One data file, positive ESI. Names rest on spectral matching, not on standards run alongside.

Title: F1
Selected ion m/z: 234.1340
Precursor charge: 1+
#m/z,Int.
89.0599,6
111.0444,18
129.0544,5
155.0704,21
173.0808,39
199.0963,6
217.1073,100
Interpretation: Composition C10H20NO5+; not identified further. Estimated probability 1.00. It comes off at 0.1 min.
Assigned peaks: 89.0599 = C4H9O2+ (C6H11NO3 lost) | 111.0444 = C6H7O2+ (C4H13NO3 lost) | 129.0544 = C6H9O3+ (C4H11NO2 lost) | 155.0704 = C8H11O3+ (C2H9NO2 lost) | 173.0808 = C8H13O4+ (C2H7NO lost) | 199.0963 = C10H15O4+ (H2O + NH3 lost) | 217.1073 = C10H17O5+ (NH3 lost)

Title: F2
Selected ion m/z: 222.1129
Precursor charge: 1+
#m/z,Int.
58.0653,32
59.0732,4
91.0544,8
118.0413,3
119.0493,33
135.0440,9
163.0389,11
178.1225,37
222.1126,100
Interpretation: Composition C12H16NO3+; not identified further. Estimated probability 1.00. It comes off at 0.1 min.
Structure candidates for C12H16NO3 [M]+, most likely first: C[N+](C)(C)CC(=O)c1ccc(C(=O)O)cc1 (in silico), p=0.09 | C[N+](C)(C)C(C(=O)O)C(=O)c1ccccc1 (in silico), p=0.07 | not listed, p=0.84
Assigned peaks: 58.0653 = C3H8N+ (C9H8O3 lost) | 91.0544 = C7H7+ (C5H9NO3 lost) | 119.0493 = C8H7O+ (C4H9NO2 lost) | 135.0440 = C8H7O2+ (C4H9NO lost) | 163.0389 = C9H7O3+ (C3H9N lost) | 178.1225 = C11H16NO+ (CO2 lost) | 222.1126 = C12H16NO3+ precursor

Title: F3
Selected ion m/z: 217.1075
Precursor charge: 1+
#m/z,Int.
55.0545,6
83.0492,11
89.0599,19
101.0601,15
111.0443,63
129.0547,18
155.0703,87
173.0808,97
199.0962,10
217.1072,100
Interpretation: Composition C10H17O5+; not identified further. Estimated probability 0.95. It comes off at 0.5 min.
Assigned peaks: 55.0545 = C4H7+ (C6H10O5 lost) | 83.0492 = C5H7O+ (C5H10O4 lost) | 89.0599 = C4H9O2+ (C6H8O3 lost) | 101.0601 = C5H9O2+ (C5H8O3 lost) | 111.0443 = C6H7O2+ (C4H10O3 lost) | 129.0547 = C6H9O3+ (C4H8O2 lost) | 155.0703 = C8H11O3+ (C2H6O2 lost) | 173.0808 = C8H13O4+ (C2H4O lost) | 199.0962 = C10H15O4+ (H2O lost) | 217.1072 = C10H17O5+ precursor

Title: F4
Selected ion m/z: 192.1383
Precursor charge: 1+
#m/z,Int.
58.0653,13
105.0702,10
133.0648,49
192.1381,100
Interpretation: Composition C12H18NO+; not identified further. Estimated probability 0.91. It comes off at 0.6 min.
Structure candidates for C12H18NO [M]+, most likely first: (4-acetylphenyl)methyl-trimethylazanium, CC(=O)c1ccc(C[N+](C)(C)C)cc1, p=0.30 | not listed, p=0.70
Assigned peaks: 58.0653 = C3H8N+ (C9H10O lost) | 105.0702 = C8H9+ (C4H9NO lost) | 133.0648 = C9H9O+ (C3H9N lost) | 192.1381 = C12H18NO+ precursor

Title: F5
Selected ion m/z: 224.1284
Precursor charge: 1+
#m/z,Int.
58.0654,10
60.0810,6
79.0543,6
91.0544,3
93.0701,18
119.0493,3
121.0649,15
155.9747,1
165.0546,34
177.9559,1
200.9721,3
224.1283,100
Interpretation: Composition C12H18NO3+; not identified further. Estimated probability 1.00. It comes off at 0.6 min.
Structure candidates for C12H18NO3 [M]+, most likely first: tyrosine betaine, C[N+](C)(C)C(Cc1ccc(O)cc1)C(=O)O, p=0.10 | C[N+](C)(C)CC(OC(=O)O)c1ccccc1 (in silico), p=0.05 | not listed, p=0.85
Assigned peaks: 58.0654 = C3H8N+ (C9H10O3 lost) | 60.0810 = C3H10N+ (C9H8O3 lost) | 79.0543 = C6H7+ (C6H11NO3 lost) | 91.0544 = C7H7+ (C5H11NO3 lost) | 93.0701 = C7H9+ (C5H9NO3 lost) | 119.0493 = C8H7O+ (C4H11NO2 lost) | 121.0649 = C8H9O+ (C4H9NO2 lost) | 165.0546 = C9H9O3+ (C3H9N lost) | 224.1283 = C12H18NO3+ precursor

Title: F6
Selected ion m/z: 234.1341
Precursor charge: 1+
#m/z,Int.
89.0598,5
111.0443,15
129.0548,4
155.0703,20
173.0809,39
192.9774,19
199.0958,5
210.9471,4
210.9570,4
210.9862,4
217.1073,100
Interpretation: Composition C10H20NO5+; not identified further. Estimated probability 1.00. It comes off at 0.7 min.
Assigned peaks: 89.0598 = C4H9O2+ (C6H11NO3 lost) | 111.0443 = C6H7O2+ (C4H13NO3 lost) | 129.0548 = C6H9O3+ (C4H11NO2 lost) | 155.0703 = C8H11O3+ (C2H9NO2 lost) | 173.0809 = C8H13O4+ (C2H7NO lost) | 199.0958 = C10H15O4+ (H2O + NH3 lost) | 217.1073 = C10H17O5+ (NH3 lost)

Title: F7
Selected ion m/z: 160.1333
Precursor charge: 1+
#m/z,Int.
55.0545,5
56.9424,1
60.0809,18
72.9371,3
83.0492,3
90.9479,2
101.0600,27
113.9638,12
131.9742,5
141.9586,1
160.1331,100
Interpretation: Composition C8H18NO2+; not identified further. Estimated probability 1.00. It comes off at 1.0 min.
Assigned peaks: 55.0545 = C4H7+ (C4H11NO2 lost) | 60.0809 = C3H10N+ (C5H8O2 lost) | 83.0492 = C5H7O+ (C3H11NO lost) | 101.0600 = C5H9O2+ (C3H9N lost) | 160.1331 = C8H18NO2+ precursor

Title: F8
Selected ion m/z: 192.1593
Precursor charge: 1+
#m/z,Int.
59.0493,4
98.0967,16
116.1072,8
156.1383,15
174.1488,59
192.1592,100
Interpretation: Triisopropanolamine, C9H21NO3, [M+H]+, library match (level 2). SMILES CC(O)CN(CC(C)O)CC(C)O. It comes off at 1.1 min.
Assigned peaks: 59.0493 = C3H7O+ (C6H15NO2 lost) | 98.0967 = C6H12N+ (C3H10O3 lost) | 116.1072 = C6H14NO+ (C3H8O2 lost) | 156.1383 = C9H18NO+ (2 H2O lost) | 174.1488 = C9H20NO2+ (H2O lost) | 192.1592 = C9H22NO3+ precursor

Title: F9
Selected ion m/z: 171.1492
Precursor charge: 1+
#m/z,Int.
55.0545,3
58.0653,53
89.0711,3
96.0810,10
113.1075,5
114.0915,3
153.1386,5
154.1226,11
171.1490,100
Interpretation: Ion C9H19N2O+, likely [M+H]+ of C9H18N2O; structure open. Estimated probability 0.98. It comes off at 1.1 min.
Structure candidates for C9H18N2O [M+H]+, most likely first: CC1(C)CC(=NO)CC(C)(C)N1, p=0.38 | not listed, p=0.62
Assigned peaks: 55.0545 = C4H7+ (C5H12N2O lost) | 58.0653 = C3H8N+ (C6H11NO lost) | 89.0711 = C3H9N2O+ (C6H10 lost) | 96.0810 = C6H10N+ (C3H9NO lost) | 113.1075 = C6H13N2+ (C3H6O lost) | 114.0915 = C6H12NO+ (C3H7N lost) | 153.1386 = C9H17N2+ (H2O lost) | 154.1226 = C9H16NO+ (NH3 lost) | 171.1490 = C9H19N2O+ precursor

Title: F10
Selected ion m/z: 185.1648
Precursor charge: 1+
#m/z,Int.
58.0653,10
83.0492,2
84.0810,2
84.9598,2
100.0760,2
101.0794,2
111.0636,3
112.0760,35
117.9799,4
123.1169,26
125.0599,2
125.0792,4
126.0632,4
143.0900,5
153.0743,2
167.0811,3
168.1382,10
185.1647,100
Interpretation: Composition C10H21N2O+; not identified further. Estimated probability 0.93. It comes off at 1.1 min.
Assigned peaks: 58.0653 = C3H8N+ (C7H13NO lost) | 83.0492 = C5H7O+ (C5H14N2 lost) | 84.0810 = C5H10N+ (C5H11NO lost) | 100.0760 = C5H10NO+ (C5H11N lost) | 112.0760 = C6H10NO+ (C4H11N lost) | 123.1169 = C9H15+ (CH6N2O lost) | 168.1382 = C10H18NO+ (NH3 lost) | 185.1647 = C10H21N2O+ precursor

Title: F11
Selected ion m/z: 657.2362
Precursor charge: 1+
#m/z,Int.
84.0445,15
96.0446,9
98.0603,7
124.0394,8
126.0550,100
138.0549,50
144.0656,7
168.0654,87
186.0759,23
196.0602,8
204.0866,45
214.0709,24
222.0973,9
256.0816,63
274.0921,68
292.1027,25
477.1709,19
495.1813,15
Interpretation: Composition C25H41N2O18+; not identified further. Likely class: Organooxygen compounds. Estimated probability 1.00. It comes off at 1.1 min.
Assigned peaks: 84.0445 = C4H6NO+ | 96.0446 = C5H6NO+ | 98.0603 = C5H8NO+ | 124.0394 = C6H6NO2+ | 126.0550 = C6H8NO2+ | 138.0549 = C7H8NO2+ | 144.0656 = C6H10NO3+ | 168.0654 = C8H10NO3+ | 186.0759 = C8H12NO4+ | 196.0602 = C9H10NO4+ | 204.0866 = C8H14NO5+ | 214.0709 = C9H12NO5+ | 222.0973 = C8H16NO6+ | 256.0816 = C11H14NO6+ | 274.0921 = C11H16NO7+ | 292.1027 = C11H18NO8+ | 477.1709 = C19H29N2O12+ (C6H12O6 lost) | 495.1813 = C19H31N2O13+ (C6H10O5 lost)

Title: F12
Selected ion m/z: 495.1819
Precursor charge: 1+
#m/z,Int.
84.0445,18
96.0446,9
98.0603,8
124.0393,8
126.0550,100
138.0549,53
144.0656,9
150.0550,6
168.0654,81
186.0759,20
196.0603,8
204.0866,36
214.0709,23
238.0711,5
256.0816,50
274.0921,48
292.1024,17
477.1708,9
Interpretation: Composition C19H31N2O13+; not identified further. Likely class: Organooxygen compounds. Estimated probability 0.99. It comes off at 1.1 min.
Assigned peaks: 84.0445 = C4H6NO+ | 96.0446 = C5H6NO+ | 98.0603 = C5H8NO+ | 124.0393 = C6H6NO2+ | 126.0550 = C6H8NO2+ | 138.0549 = C7H8NO2+ | 144.0656 = C6H10NO3+ | 150.0550 = C8H8NO2+ | 168.0654 = C8H10NO3+ | 186.0759 = C8H12NO4+ | 196.0603 = C9H10NO4+ | 204.0866 = C8H14NO5+ | 214.0709 = C9H12NO5+ | 238.0711 = C11H12NO5+ | 256.0816 = C11H14NO6+ | 274.0921 = C11H16NO7+ | 292.1024 = C11H18NO8+ | 477.1708 = C19H29N2O12+ (H2O lost)

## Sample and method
Species named by the depositors: Cyanobacteria
Acquired on: Q Exactive
Preparation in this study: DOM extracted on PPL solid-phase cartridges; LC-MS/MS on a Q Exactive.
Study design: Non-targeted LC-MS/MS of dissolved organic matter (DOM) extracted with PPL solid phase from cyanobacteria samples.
Extract: PPL solid phase extraction
Material: dissolved organic matter PPL extract
Title: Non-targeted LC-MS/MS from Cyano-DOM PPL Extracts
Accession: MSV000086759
